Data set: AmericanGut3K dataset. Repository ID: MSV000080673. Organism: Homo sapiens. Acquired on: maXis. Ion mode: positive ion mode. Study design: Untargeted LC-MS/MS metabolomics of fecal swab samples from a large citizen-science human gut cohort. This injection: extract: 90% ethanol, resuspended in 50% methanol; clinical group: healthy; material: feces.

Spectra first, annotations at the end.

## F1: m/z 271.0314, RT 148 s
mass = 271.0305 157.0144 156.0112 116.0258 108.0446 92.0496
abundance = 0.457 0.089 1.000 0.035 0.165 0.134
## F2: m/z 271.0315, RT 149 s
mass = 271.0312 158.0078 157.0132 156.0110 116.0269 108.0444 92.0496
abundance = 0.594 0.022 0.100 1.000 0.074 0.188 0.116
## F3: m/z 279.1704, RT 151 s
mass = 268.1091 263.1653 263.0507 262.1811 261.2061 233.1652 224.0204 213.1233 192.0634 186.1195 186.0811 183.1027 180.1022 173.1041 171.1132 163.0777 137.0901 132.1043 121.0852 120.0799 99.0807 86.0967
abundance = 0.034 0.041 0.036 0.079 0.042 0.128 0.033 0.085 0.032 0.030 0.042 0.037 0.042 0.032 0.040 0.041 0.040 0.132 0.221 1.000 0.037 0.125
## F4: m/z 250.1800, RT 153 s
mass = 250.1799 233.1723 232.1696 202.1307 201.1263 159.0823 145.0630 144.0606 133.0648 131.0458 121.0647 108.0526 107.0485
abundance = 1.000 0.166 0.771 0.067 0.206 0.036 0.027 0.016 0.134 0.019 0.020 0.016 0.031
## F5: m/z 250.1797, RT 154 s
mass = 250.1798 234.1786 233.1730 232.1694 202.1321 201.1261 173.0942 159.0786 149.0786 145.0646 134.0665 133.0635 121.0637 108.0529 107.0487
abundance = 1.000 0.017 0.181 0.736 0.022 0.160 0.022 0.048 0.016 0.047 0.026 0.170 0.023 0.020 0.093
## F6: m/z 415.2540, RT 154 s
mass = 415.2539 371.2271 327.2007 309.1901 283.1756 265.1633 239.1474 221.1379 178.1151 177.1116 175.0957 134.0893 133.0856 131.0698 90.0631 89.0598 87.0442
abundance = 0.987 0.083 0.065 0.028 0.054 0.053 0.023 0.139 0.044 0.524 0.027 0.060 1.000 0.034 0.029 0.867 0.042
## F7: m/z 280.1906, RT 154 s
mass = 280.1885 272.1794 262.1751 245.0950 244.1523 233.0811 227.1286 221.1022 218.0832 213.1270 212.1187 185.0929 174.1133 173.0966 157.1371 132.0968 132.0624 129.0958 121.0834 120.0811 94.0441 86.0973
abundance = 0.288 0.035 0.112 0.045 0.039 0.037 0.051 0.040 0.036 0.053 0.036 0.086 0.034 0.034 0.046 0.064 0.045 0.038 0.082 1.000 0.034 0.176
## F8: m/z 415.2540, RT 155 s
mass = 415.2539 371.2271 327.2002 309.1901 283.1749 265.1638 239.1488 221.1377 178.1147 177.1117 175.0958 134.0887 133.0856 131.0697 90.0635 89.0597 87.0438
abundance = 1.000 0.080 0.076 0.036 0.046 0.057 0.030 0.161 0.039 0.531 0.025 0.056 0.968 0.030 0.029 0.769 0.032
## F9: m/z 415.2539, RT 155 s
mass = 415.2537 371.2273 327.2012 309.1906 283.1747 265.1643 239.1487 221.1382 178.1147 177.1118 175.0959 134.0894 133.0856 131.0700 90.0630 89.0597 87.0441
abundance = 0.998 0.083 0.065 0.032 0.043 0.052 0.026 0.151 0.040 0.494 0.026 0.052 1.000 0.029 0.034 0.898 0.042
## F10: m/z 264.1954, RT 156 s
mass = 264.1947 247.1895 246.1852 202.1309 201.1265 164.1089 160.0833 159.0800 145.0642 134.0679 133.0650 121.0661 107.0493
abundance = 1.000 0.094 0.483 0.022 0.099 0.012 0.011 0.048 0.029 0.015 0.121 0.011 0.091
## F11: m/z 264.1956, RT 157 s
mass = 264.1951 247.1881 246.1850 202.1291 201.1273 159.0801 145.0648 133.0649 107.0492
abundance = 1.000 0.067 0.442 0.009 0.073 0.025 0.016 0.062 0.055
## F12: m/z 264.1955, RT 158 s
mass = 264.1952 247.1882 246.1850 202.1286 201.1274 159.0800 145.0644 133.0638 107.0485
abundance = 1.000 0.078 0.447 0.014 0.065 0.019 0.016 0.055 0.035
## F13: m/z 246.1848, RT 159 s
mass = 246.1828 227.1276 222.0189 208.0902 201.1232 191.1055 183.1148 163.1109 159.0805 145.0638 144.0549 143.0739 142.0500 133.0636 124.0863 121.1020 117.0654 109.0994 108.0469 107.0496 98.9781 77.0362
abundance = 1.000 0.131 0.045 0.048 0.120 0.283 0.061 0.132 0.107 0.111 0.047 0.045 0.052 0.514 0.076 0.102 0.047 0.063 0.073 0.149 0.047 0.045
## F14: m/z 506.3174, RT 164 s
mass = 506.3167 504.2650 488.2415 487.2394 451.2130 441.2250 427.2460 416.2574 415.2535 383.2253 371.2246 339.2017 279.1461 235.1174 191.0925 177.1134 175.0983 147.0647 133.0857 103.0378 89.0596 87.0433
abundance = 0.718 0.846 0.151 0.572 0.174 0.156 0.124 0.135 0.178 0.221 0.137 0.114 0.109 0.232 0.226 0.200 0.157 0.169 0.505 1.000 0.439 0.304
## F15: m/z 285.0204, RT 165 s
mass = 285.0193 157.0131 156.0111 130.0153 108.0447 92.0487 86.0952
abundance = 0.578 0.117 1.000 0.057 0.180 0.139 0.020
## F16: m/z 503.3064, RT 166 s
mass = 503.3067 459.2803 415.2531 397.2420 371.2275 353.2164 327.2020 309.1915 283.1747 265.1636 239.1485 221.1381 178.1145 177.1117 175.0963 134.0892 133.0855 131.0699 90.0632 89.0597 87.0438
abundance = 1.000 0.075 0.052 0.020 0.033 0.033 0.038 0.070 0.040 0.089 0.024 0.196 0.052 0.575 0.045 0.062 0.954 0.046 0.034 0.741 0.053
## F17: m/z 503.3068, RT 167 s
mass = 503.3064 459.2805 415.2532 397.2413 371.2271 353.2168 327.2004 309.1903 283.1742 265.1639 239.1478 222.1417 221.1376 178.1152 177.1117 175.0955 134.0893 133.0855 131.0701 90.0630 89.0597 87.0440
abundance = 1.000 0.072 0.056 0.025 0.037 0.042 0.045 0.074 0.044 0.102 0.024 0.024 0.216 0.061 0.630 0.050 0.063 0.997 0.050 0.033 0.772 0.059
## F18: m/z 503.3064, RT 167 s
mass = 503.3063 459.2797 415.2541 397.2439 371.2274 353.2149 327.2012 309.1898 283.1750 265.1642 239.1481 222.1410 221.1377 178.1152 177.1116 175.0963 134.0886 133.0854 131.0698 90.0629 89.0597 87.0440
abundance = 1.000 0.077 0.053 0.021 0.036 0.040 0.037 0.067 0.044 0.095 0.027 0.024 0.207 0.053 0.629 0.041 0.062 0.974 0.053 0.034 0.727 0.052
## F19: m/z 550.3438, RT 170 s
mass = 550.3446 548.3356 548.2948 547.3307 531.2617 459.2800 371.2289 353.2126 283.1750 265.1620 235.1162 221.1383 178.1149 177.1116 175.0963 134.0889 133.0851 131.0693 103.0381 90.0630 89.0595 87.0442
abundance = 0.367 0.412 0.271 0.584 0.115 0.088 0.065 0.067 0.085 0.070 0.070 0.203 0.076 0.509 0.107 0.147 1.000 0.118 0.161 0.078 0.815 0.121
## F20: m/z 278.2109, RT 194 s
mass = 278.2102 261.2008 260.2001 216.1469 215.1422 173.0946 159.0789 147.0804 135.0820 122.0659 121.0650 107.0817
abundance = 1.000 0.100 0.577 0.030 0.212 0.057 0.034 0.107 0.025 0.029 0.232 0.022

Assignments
F1 (271.0314): [M+H]+ of sulfamethizole (C9H10N4O2S2); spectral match. Cc1nnc(NS(=O)(=O)c2ccc(N)cc2)s1.
Peak assignments: 271.0305 = C9H11N4O2S2+ precursor; 156.0112 = C6H6NO2S+; 108.0446 = C6H6NO+; 92.0496 = C6H6N+
F2 (271.0315): Level 2: sulfamethizole | C9H10N4O2S2 | [M+H]+ | Cc1nnc(NS(=O)(=O)c2ccc(N)cc2)s1.
Peak assignments: 271.0312 = C9H11N4O2S2+ precursor; 158.0078 = C6H8NS2+; 156.0110 = C6H6NO2S+; 116.0269 = C3H6N3S+; 108.0444 = C6H6NO+; 92.0496 = C6H6N+
F3 (279.1704): Ion C15H23N2O3+, likely [M+H]+ of C15H22N2O3; structure open. Likely class: Carboxylic acids and derivatives.
Peak assignments: 233.1652 = C14H21N2O+ loss of CH2O2; 213.1233 = C10H17N2O3+ loss of C5H6; 180.1022 = C10H14NO2+ loss of C5H9NO; 120.0799 = C8H10N+; 86.0967 = C5H12N+
F4 (250.1800): Putatively N,O-Didesvenlafaxine (C15H23NO2, [M+H]+): C(NC)C(c1ccc(O)cc1)C1(O)CCCCC1.
Peak assignments: 250.1799 = C15H24NO2+ precursor; 232.1696 = C15H22NO+ loss of H2O; 201.1263 = C14H17O+ loss of CH7NO; 133.0648 = C9H9O+; 107.0485 = C7H7O+
F5 (250.1797): [M+H]+ of N,O-Didesvenlafaxine (C15H23NO2); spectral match. CNCC(c1ccc(O)cc1)C1(O)CCCCC1 No standard was run, so an isomer is possible.
Peak assignments: 250.1798 = C15H24NO2+ precursor; 232.1694 = C15H22NO+ loss of H2O; 201.1261 = C14H17O+ loss of CH7NO; 133.0635 = C9H9O+; 121.0637 = C8H9O+; 107.0487 = C7H7O+
F6 (415.2540): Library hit: Nonaethylene glycol; C18H38O10; [M+H]+; OCCOCCOCCOCCOCCOCCOCCOCCOCCO.
Peak assignments: 415.2539 = C18H39O10+ precursor; 371.2271 = C16H35O9+ loss of C2H4O; 327.2007 = C14H31O8+ loss of C4H8O2; 309.1901 = C14H29O7+; 283.1756 = C12H27O7+; 265.1633 = C12H25O6+; 239.1474 = C10H23O6+; 221.1379 = C10H21O5+; 175.0957 = C8H15O4+; 131.0698 = C6H11O3+; 89.0598 = C4H9O2+; 87.0442 = C4H7O2+
F7 (280.1906): Ion C16H26NO3+, likely [M+H]+ of C16H25NO3; structure open.
Peak assignments: 280.1885 = C16H26NO3+ precursor; 213.1270 = C15H17O+ loss of CH9NO2; 120.0811 = C8H10N+
F8 (415.2540): Neutral formula C18H38O10 ([M+H]+); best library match Nonaethylene glycol, SMILES OCCOCCOCCOCCOCCOCCOCCOCCOCCO.
Peak assignments: 415.2539 = C18H39O10+ precursor; 371.2271 = C16H35O9+ loss of C2H4O; 327.2002 = C14H31O8+ loss of C4H8O2; 309.1901 = C14H29O7+; 283.1749 = C12H27O7+; 265.1638 = C12H25O6+; 239.1488 = C10H23O6+; 221.1377 = C10H21O5+; 175.0958 = C8H15O4+; 131.0697 = C6H11O3+; 89.0597 = C4H9O2+; 87.0438 = C4H7O2+
F9 (415.2539): Level 2: Nonaethylene glycol | C18H38O10 | [M+H]+ | O(CCOCCOCCO)CCOCCOCCOCCOCCOCCO.
Peak assignments: 415.2537 = C18H39O10+ precursor; 371.2273 = C16H35O9+ loss of C2H4O; 327.2012 = C14H31O8+ loss of C4H8O2; 309.1906 = C14H29O7+; 283.1747 = C12H27O7+; 265.1643 = C12H25O6+; 239.1487 = C10H23O6+; 221.1382 = C10H21O5+; 175.0959 = C8H15O4+; 131.0700 = C6H11O3+; 89.0597 = C4H9O2+; 87.0441 = C4H7O2+
F10 (264.1954): Putatively Desvenlafaxine (C16H25NO2, [M+H]+): CN(C)CC(c1ccc(O)cc1)C1(O)CCCCC1.
Peak assignments: 264.1947 = C16H26NO2+ precursor; 246.1852 = C16H24NO+ loss of H2O; 201.1265 = C14H17O+ loss of C2H9NO; 145.0642 = C10H9O+; 133.0650 = C9H9O+
F11 (264.1956): Putatively Desvenlafaxine (C16H25NO2, [M+H]+): C(C(c1ccc(O)cc1)C1(O)CCCCC1)N(C)C. Belongs to Organic oxygen compounds / Organooxygen compounds.
Peak assignments: 264.1951 = C16H26NO2+ precursor; 246.1850 = C16H24NO+ loss of H2O; 201.1273 = C14H17O+ loss of C2H9NO; 145.0648 = C10H9O+; 133.0649 = C9H9O+
F12 (264.1955): C16H25NO2, seen as [M+H]+. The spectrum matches Desvenlafaxine, CN(C)CC(c1ccc(O)cc1)C1(O)CCCCC1 (MSI level 2). Compound class: Organooxygen compounds.
Peak assignments: 264.1952 = C16H26NO2+ precursor; 246.1850 = C16H24NO+ loss of H2O; 201.1274 = C14H17O+ loss of C2H9NO; 145.0644 = C10H9O+; 133.0638 = C9H9O+
F13 (246.1848): The ion is C16H24NO+.
Peak assignments: 246.1828 = C16H24NO+ precursor; 163.1109 = C11H15O+ loss of C5H9N; 159.0805 = C11H11O+ loss of C5H13N; 145.0638 = C10H9O+; 133.0636 = C9H9O+; 107.0496 = C7H7O+
F14 (506.3174): The ion is C21H48NO12+.
Peak assignments: 506.3167 = C21H48NO12+ precursor; 415.2535 = C18H39O10+ loss of C3H9NO2; 371.2246 = C16H35O9+; 235.1174 = C10H19O6+; 191.0925 = C11H13NO2+•; 175.0983 = C11H13NO+•; 147.0647 = C6H11O4+; 103.0378 = C4H7O3+; 89.0596 = C4H9O2+; 87.0433 = C4H7O2+
F15 (285.0204): [M+H]+ of C10H9ClN4O2S: Sulfachloropyridazine, Nc1ccc(S(=O)(=O)Nc2ccc(Cl)nn2)cc1. Likely class: Benzene and substituted derivatives.
Possible structures for C10H9ClN4O2S [M+H]+ (probability): 90% Sulfachloropyridazine, Nc1ccc(S(=O)(=O)Nc2ccc(Cl)nn2)cc1; 4% Sulfaclozine, Nc1ccc(S(=O)(=O)Nc2cncc(Cl)n2)cc1; 6% something else
Peak assignments: 285.0193 = C10H10ClN4O2S+ precursor; 156.0111 = C6H6NO2S+; 130.0153 = C4H5ClN3+; 108.0447 = C6H6NO+; 92.0487 = C6H6N+
F16 (503.3064): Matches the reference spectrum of undecaethylene glycol. Formula C22H46O12, ion [M+H]+, structure C(COCCOCCOCCO)OCCOCCOCCOCCOCCOCCOCCO. Isomers are not excluded. Class: Organic oxygen compounds > Organooxygen compounds.
Peak assignments: 503.3067 = C22H47O12+ precursor; 459.2803 = C20H43O11+ loss of C2H4O; 327.2020 = C14H31O8+; 283.1747 = C12H27O7+; 265.1636 = C12H25O6+; 239.1485 = C10H23O6+; 221.1381 = C10H21O5+; 175.0963 = C8H15O4+; 131.0699 = C6H11O3+; 89.0597 = C4H9O2+; 87.0438 = C4H7O2+
F17 (503.3068): Neutral formula C22H46O12 ([M+H]+); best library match undecaethylene glycol, SMILES OCCOCCOCCOCCOCCOCCOCCOCCOCCOCCOCCO.
Peak assignments: 503.3064 = C22H47O12+ precursor; 459.2805 = C20H43O11+ loss of C2H4O; 327.2004 = C14H31O8+; 283.1742 = C12H27O7+; 265.1639 = C12H25O6+; 239.1478 = C10H23O6+; 221.1376 = C10H21O5+; 175.0955 = C8H15O4+; 131.0701 = C6H11O3+; 89.0597 = C4H9O2+; 87.0440 = C4H7O2+
F18 (503.3064): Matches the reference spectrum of undecaethylene glycol. Formula C22H46O12, ion [M+H]+, structure OCCOCCOCCOCCOCCOCCOCCOCCOCCOCCOCCO.
Peak assignments: 503.3063 = C22H47O12+ precursor; 327.2012 = C14H31O8+; 283.1750 = C12H27O7+; 265.1642 = C12H25O6+; 239.1481 = C10H23O6+; 221.1377 = C10H21O5+; 175.0963 = C8H15O4+; 131.0698 = C6H11O3+; 89.0597 = C4H9O2+; 87.0440 = C4H7O2+
F19 (550.3438): Ion C23H52NO13+, likely [M+NH4]+ of C23H48O13; structure open. Likely class: Organooxygen compounds.
Possible structures for C23H48O13 [M+NH4]+ (probability): 6% OCCOCCOCCOCCOCCOCCOCCOCCOCCOCCOCCOCO (in silico); 5% OCCOCCOCCOCCOCCOCCOCCOCCOCCOCCOCC(O)CO (in silico); 89% something else
Peak assignments: 550.3446 = C23H52NO13+ precursor; 459.2800 = C20H43O11+ loss of C3H9NO2; 371.2289 = C16H35O9+; 283.1750 = C12H27O7+; 235.1162 = C10H19O6+; 221.1383 = C10H21O5+; 175.0963 = C8H15O4+; 131.0693 = C6H11O3+; 103.0381 = C4H7O3+; 89.0595 = C4H9O2+; 87.0442 = C4H7O2+
F20 (278.2109): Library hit: Venlafaxine; C17H27NO2; [M+H]+; C(C(c1ccc(OC)cc1)C1(O)CCCCC1)N(C)C. A positional isomer or stereoisomer could give the same spectrum. Class: Phenol ethers.
Peak assignments: 278.2102 = C17H28NO2+ precursor; 260.2001 = C17H26NO+ loss of H2O; 215.1422 = C15H19O+ loss of C2H9NO; 147.0804 = C10H11O+; 121.0650 = C8H9O+
